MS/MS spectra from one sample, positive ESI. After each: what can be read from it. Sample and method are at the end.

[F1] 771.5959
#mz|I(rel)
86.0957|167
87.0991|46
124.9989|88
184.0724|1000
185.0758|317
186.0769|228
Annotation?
Unknown. Observed at 14.3 min.

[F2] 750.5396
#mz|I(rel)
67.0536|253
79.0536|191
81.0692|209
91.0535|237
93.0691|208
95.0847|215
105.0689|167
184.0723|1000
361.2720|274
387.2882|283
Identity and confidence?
Ion formula C43H77NO7P+; adduct and structure open. Likely class: Glycerophospholipids. Observed at 14.3 min.

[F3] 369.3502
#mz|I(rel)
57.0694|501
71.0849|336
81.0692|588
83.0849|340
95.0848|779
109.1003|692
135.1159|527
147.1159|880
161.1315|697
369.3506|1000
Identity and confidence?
Ion formula C27H45+; adduct and structure open. Likely class: Steroids and steroid derivatives. Observed at 14.3 min.

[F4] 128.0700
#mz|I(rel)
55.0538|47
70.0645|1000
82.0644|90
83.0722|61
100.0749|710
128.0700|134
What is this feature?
Ion formula C6H10NO2+; adduct and structure open. Observed at 14.3 min.
Chance of each structure for C6H9NO2 [M+H]+: 5,6,7,7a-tetrahydro-3H-pyrrolo[1,2-c][1,3]oxazol-1-one, O=C1OCN2CCCC12 (0.21); not listed (0.79)

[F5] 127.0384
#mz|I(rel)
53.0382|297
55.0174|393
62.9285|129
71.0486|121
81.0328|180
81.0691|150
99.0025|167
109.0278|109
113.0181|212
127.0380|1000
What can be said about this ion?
Ion formula C6H7O3+; adduct and structure open. Observed at 14.3 min.

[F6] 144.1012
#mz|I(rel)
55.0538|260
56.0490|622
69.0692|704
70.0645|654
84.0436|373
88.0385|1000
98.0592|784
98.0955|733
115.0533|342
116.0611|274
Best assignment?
Ion formula C7H14NO2+; adduct and structure open. Observed at 14.4 min.

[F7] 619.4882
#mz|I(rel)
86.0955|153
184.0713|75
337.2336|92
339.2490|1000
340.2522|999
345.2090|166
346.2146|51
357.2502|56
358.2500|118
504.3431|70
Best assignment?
Unknown. Observed at 14.4 min.

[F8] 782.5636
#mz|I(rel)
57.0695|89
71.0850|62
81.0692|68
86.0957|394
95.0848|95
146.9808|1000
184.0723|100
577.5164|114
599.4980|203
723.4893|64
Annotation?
[M+Na]+ of PC 34:1, C42H82NO8P. Observed at 14.4 min.

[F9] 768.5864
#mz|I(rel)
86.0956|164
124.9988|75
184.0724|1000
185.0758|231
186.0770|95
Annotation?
Level 3: PC O-36:4 | C44H82NO7P | [M+H]+. Observed at 14.5 min.

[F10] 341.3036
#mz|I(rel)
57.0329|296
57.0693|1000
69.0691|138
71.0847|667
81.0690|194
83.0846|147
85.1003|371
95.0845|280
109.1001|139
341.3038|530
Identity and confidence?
Ion formula C21H41O3+; adduct and structure open. May be an in-source fragment. Observed at 14.5 min.

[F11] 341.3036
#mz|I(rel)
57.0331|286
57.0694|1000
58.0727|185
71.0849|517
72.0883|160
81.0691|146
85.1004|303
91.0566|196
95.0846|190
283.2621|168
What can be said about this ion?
Ion formula C21H41O3+; adduct and structure open. May be an in-source fragment. Observed at 14.5 min.

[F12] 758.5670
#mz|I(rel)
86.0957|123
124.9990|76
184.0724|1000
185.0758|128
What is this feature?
Lipid: PC 34:2 (C42H80NO8P, [M+H]+). Observed at 14.5 min.

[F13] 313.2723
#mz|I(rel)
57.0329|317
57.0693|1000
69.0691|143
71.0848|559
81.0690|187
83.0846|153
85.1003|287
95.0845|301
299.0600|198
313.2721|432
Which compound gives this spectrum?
[M+H-H2O]+ of MG 16:0, C19H38O4. Observed at 14.5 min.

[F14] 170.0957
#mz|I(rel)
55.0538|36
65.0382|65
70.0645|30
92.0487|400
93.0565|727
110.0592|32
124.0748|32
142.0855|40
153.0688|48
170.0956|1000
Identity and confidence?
Ion formula C12H12N+; adduct and structure open. Likely class: Benzene and substituted derivatives. Observed at 14.5 min.

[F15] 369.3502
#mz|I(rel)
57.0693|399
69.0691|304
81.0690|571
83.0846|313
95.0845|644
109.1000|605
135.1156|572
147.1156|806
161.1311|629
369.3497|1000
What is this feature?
Ion formula C27H45+; adduct and structure open. Observed at 14.5 min.

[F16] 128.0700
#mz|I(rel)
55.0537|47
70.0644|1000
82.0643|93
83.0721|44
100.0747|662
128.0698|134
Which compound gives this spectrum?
Ion formula C6H10NO2+; adduct and structure open. Observed at 14.5 min.
Chance of each structure for C6H9NO2 [M+H]+: 5,6,7,7a-tetrahydro-3H-pyrrolo[1,2-c][1,3]oxazol-1-one, O=C1OCN2CCCC12 (0.21); not listed (0.79)

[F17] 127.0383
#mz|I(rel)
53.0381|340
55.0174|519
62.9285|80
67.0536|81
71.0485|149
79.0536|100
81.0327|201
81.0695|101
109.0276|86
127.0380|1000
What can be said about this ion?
Ion formula C6H7O3+; adduct and structure open. Observed at 14.5 min.

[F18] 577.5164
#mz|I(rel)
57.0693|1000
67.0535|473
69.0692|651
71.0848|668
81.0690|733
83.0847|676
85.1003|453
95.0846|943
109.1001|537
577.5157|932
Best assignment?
Ion formula probably C37H69O4+. Observed at 14.5 min.

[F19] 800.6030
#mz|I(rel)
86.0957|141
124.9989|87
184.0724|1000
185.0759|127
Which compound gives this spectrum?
Unassigned. Observed at 14.5 min.

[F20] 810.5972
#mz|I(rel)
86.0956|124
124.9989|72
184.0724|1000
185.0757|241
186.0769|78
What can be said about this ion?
PC 38:4, C46H84NO8P, [M+H]+; phosphatidylcholine by its class-specific fragments. Observed at 14.6 min.

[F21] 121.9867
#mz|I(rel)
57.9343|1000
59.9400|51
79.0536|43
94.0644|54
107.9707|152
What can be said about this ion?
No annotation. Observed at 14.6 min.

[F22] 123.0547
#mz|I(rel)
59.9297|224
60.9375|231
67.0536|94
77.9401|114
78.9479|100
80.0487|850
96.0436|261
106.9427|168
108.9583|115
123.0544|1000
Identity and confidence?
[M+H]+ of C6H6N2O: Nicotinamide, NC(=O)c1cccnc1. Observed at 14.6 min.
Chance of each structure for C6H6N2O [M+H]+: Nicotinamide, NC(=O)c1cccnc1 (0.96); not listed (0.04)

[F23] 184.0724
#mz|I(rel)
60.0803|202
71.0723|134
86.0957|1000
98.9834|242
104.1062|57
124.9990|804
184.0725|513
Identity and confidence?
Ion formula C5H15NO4P+; adduct and structure open. May be an in-source fragment. Observed at 14.6 min.

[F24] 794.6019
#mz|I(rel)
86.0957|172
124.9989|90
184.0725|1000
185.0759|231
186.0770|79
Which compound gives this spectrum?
Level 3: PC O-38:5 | C46H84NO7P | [M+H]+. Observed at 14.6 min.

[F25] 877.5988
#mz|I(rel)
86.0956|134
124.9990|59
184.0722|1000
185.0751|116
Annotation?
No annotation. Observed at 14.6 min.

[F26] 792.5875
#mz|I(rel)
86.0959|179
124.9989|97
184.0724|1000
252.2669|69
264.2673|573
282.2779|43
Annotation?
[M+H]+ of PC O-38:6, C46H82NO7P (rule-based lipid annotation). Observed at 14.6 min.

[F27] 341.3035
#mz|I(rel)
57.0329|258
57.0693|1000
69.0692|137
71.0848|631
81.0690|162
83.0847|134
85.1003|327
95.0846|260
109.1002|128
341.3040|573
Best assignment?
Ion formula C21H41O3+; adduct and structure open. Observed at 14.7 min.

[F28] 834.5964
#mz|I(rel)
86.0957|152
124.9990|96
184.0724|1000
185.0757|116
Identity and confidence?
[M+H]+ of PC 40:6, C48H84NO8P (rule-based lipid annotation). Observed at 14.7 min.

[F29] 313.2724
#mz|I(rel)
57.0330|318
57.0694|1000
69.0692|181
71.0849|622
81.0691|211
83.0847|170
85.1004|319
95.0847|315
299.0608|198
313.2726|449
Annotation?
Ion formula C19H37O3+; adduct and structure open. Observed at 14.7 min.

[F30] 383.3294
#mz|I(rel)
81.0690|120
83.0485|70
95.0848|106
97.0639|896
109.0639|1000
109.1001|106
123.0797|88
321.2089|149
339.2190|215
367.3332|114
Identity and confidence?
Ion formula C27H43O+; adduct and structure open. Likely class: Steroids and steroid derivatives. Observed at 14.7 min.
Chance of each structure for C27H42O [M+H]+: CC(C)=CCCC(C)C1CCC2C3CC=C4CC(=O)CCC4(C)C3CCC12C (0.30); CCC(C)C=CC(C)C1CCC2C3CCC4=CC(=O)CCC4(C)C3CCC12C (0.06); not listed (0.64)

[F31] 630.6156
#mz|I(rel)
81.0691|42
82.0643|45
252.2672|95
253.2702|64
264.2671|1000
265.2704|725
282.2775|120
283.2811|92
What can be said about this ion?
Lipid: Cer 18:1;O2/24:1 (C42H81NO3, [M+H-H2O]+). Observed at 14.7 min.

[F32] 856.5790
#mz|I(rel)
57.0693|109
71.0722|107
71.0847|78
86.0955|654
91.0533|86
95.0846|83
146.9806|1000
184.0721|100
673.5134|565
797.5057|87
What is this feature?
Ion C48H84NNaO8P+, likely [M+Na]+ of C48H84NO8P; structure open. Observed at 14.7 min.

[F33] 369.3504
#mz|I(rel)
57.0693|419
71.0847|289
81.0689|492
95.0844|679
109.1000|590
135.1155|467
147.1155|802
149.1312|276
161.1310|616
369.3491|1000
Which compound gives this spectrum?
Ion formula C27H45+; adduct and structure open. Likely class: Steroids and steroid derivatives. Observed at 14.7 min.

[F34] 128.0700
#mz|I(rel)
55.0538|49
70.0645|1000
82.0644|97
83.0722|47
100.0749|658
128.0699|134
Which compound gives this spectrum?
Ion formula C6H10NO2+; adduct and structure open. Observed at 14.7 min.
Chance of each structure for C6H9NO2 [M+H]+: 5,6,7,7a-tetrahydro-3H-pyrrolo[1,2-c][1,3]oxazol-1-one, O=C1OCN2CCCC12 (0.21); not listed (0.79)

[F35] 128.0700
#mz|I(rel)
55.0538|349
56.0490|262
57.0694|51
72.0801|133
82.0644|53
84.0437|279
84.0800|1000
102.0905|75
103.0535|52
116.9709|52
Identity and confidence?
Ion formula C6H10NO2+; adduct and structure open. Observed at 14.7 min.

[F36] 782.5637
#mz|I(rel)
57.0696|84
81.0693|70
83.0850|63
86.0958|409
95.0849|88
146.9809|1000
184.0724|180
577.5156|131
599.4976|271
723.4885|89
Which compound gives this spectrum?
[M+Na]+ of PC 34:1, C42H82NO8P. Observed at 14.7 min.

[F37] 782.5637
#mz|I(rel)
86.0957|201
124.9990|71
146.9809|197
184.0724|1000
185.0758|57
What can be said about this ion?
Ion formula C42H82NNaO8P+; adduct and structure open. Observed at 14.7 min.

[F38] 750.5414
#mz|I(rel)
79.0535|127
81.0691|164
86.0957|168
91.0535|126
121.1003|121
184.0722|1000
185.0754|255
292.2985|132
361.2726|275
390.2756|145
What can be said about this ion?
Ion formula C43H77NO7P+; adduct and structure open. Observed at 14.7 min.

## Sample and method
Sample origin: Homo sapiens
Acquired on: Orbitrap Fusion Lumos
Study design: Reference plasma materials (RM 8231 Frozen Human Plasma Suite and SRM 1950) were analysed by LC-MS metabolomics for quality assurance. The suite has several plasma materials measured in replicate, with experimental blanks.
This injection: material: plasma (NIST RM 8231 suite); extract: cold ethanol protein precipitation; method: C18 HSS T3, positive mode; group: suite 2 material A
Study: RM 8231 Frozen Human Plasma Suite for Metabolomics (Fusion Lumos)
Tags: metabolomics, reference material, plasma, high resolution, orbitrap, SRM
